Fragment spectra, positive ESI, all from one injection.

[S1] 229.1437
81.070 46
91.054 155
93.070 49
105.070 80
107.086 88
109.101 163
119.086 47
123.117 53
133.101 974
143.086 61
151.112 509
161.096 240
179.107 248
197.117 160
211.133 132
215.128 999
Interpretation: Main product ions: 215.128 C11H19O4+, 179.107 C11H15O2+, 161.096 C11H13O+, 151.112 C10H15O+, 133.101 C10H13+, 109.101 C8H13+. The ion is C12H21O4+. Confidence 1.00. tR 7.9 min.

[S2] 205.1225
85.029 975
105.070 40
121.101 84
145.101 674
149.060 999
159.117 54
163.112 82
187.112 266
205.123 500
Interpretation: Main product ions: 149.060 C9H9O2+, 145.101 C11H13+, 85.029 C4H5O2+. The ion is C13H17O2+. Confidence 1.00. tR 7.9 min.

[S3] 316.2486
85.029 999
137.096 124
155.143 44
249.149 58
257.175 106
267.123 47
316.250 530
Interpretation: Fragment formulas: 137.096 C9H13O+, 85.029 C4H5O2+. acylcarnitine; CAR 10:0; C17H33NO4; [M+H]+. Branching and the place of the chain on the backbone are not determined. tR 7.6 min.

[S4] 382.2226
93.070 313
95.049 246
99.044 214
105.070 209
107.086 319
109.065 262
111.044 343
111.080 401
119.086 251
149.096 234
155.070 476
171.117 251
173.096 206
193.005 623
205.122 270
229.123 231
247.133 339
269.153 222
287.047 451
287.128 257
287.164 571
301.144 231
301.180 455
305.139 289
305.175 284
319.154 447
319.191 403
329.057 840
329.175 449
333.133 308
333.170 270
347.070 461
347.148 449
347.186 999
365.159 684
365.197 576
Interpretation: Ion C20H32NO6+, likely [M+NH4]+ of C20H28O6; structure open. Confidence 0.96. tR 7.6 min.

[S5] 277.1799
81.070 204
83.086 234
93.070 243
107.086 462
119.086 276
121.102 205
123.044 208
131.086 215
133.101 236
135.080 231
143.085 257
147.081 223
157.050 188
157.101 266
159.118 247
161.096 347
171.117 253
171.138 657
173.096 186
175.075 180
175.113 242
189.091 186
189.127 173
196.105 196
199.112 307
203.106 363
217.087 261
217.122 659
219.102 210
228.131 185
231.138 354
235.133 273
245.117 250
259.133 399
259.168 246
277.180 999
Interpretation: Main product ions: 217.122 C14H17O2+, 203.106 C13H15O2+, 171.138 C10H19O2+, 107.086 C8H11+. The ion is C17H25O3+. Confidence 1.00. tR 7.8 min.

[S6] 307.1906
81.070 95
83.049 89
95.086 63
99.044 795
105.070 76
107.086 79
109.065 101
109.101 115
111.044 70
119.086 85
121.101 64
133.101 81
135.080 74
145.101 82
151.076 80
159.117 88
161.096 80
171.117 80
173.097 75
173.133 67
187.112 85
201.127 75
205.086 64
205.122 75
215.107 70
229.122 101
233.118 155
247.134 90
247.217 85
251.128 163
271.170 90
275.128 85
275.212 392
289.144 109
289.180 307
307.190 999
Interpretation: Fragment formulas: 289.180 C18H25O3+, 251.128 C14H19O4+, 99.044 C5H7O2+. The ion is C18H27O4+. Confidence 1.00. tR 7.8 min.

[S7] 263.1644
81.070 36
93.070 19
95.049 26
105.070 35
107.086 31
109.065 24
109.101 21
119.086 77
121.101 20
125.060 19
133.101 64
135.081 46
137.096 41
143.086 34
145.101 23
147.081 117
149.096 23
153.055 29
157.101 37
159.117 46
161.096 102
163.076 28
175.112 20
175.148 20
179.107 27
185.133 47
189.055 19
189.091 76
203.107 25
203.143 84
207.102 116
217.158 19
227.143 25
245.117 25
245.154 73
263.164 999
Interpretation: Fragments: 207.102 C12H15O3+, 147.081 C10H11O+. The ion is C16H23O3+. Confidence 1.00. tR 7.6 min.

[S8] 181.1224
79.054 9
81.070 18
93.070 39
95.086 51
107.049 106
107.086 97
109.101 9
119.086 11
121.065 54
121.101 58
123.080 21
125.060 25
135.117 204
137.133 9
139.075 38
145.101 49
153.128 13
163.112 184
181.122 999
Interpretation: Neutral losses: H2O (water) to 163.112, CH2O2 (formic acid (or H2O + CO)) to 135.117, C3H6O2 (methyl acetate or propionic acid) to 107.086. Neutral formula C11H16O2 ([M+H]+); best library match Dihydroactinidiolide, SMILES CC1(C)CCCC2(C)OC(=O)C=C12. (Organoheterocyclic compounds / Benzofurans). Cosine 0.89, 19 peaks. tR 7.8 min.

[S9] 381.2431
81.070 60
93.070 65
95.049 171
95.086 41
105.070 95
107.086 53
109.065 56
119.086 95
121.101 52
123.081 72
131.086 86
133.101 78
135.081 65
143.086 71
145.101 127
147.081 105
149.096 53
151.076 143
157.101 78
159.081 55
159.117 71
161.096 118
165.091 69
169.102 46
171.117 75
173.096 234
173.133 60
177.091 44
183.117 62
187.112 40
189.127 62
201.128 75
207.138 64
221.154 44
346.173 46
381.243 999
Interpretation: Fragment formulas: 173.096 C12H13O+, 151.076 C9H11O2+, 145.101 C11H13+, 95.049 C6H7O+. The ion is C25H33O3+. Confidence 0.96. tR 7.6 min.

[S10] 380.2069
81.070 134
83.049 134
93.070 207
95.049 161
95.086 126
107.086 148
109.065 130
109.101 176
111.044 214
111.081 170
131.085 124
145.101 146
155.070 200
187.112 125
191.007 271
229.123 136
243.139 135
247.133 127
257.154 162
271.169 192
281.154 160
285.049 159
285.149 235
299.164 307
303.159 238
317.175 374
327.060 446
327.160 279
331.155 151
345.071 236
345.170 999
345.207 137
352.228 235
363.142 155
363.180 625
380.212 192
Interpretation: Fragments: 363.180 C20H27O6+, 345.170 C20H25O5+, 327.160 C20H23O4+, 317.175 C19H25O4+, 303.159 C18H23O4+, 299.164 C19H23O3+. Ion C20H30NO6+, likely [M+NH4]+ of C20H26O6; structure open. Confidence 0.98. tR 7.6 min.

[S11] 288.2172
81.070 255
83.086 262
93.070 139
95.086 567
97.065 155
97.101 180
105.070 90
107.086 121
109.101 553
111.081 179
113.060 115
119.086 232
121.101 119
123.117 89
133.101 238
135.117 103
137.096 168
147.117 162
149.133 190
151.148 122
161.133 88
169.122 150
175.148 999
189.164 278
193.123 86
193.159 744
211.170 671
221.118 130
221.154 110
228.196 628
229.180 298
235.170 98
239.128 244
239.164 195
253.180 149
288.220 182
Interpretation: Peaks explained: 228.196 C13H26NO2+, 211.170 C13H23O2+, 193.159 C13H21O+, 175.148 C13H19+. The ion is C15H30NO4+. Confidence 1.00. tR 7.6 min.

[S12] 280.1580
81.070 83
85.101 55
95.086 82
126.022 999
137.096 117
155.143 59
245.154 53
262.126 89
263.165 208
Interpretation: Assigned ions: 155.143 C10H19O+, 126.022 C2H8NO3S+, 95.086 C7H11+, 81.070 C6H9+. [M+H]+ of C12H25NO4S. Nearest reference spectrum Tau-C10:0, CCCCCCCCCC(=O)NCCS(=O)(=O)O; the fit is partial, so an isomer is as likely. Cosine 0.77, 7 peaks. tR 7.6 min.

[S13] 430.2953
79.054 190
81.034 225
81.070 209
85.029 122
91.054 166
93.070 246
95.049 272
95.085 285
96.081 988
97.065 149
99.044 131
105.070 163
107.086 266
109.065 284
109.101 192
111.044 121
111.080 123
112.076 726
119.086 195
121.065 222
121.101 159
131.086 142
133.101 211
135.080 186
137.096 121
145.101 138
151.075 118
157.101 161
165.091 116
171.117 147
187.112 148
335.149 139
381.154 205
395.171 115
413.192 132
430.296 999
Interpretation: Fragment formulas: 112.076 C6H10NO+, 109.065 C7H9O+, 96.081 C6H10N+, 95.085 C7H11+. The ion is C26H40NO4+. Confidence 0.91. tR 7.7 min.

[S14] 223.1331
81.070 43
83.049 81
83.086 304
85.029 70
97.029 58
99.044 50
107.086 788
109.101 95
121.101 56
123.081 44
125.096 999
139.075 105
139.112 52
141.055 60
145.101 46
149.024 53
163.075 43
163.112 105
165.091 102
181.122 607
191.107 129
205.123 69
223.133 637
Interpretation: Fragments: 181.122 C11H17O2+, 125.096 C8H13O+, 107.086 C8H11+, 83.086 C6H11+. The ion is C13H19O3+. Confidence 0.99. tR 7.8 min.

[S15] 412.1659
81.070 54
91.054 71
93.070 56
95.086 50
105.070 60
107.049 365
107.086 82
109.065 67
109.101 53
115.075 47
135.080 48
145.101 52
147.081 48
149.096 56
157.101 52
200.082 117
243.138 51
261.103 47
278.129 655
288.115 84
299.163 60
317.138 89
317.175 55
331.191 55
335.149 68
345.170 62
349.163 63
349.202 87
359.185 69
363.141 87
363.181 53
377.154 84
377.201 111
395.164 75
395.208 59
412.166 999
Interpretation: Fragments: 278.129 C17H16N3O+, 107.049 C7H7O+. Coelenteramide, O=C(Cc1ccc(O)cc1)Nc1ncc(-c2ccc(O)cc2)nc1Cc1ccccc1; C25H21N3O3, [M+H]+. No standard was run. Class: Benzene and substituted derivatives. Confidence 0.91. tR 7.8 min.
Chance of each structure for C25H21N3O3 [M+H]+: Coelenteramide, O=C(Cc1ccc(O)cc1)Nc1ncc(-c2ccc(O)cc2)nc1Cc1ccccc1 91% | something else 9%

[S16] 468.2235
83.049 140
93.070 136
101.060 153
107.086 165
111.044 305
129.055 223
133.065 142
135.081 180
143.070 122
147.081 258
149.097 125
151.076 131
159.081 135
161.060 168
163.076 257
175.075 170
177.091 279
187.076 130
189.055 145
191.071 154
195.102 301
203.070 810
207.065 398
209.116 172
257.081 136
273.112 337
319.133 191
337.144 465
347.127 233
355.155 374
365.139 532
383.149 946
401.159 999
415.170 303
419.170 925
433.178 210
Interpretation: Peaks explained: 419.170 C22H27O8+, 401.159 C22H25O7+, 383.149 C22H23O6+, 203.070 C12H11O3+. Ion C23H34NO9+, likely [M+NH4]+ of C23H30O9; structure open. Confidence 0.99. tR 7.9 min.

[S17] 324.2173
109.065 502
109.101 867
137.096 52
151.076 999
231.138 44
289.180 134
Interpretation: Assigned ions: 289.180 C18H25O3+, 231.138 C15H19O2+, 151.076 C9H11O2+, 137.096 C9H13O+, 109.101 C8H13+, 109.065 C7H9O+. Ion C18H30NO4+, likely [M+NH4]+ of C18H26O4; structure open. Confidence 0.99. tR 7.7 min.

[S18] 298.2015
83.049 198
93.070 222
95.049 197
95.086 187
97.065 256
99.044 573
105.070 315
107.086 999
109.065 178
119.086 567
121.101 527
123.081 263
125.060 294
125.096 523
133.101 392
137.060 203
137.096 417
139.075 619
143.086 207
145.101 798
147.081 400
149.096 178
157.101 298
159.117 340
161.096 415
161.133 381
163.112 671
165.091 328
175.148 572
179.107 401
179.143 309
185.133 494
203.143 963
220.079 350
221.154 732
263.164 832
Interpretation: Assigned ions: 263.164 C16H23O3+, 221.154 C14H21O2+, 203.143 C14H19O+, 163.112 C11H15O+, 145.101 C11H13+, 107.086 C8H11+. Ion C16H28NO4+, likely [M+NH4]+ of C16H24O4; structure open. Confidence 0.99. tR 7.7 min.

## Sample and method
Source given for the study: Ocean Environmental Samples
Acquired on: Q Exactive
Run details: method: Q Exactive LC-MS
Project: 220420 PlumesBlooms EnvMetabOrbi
Repository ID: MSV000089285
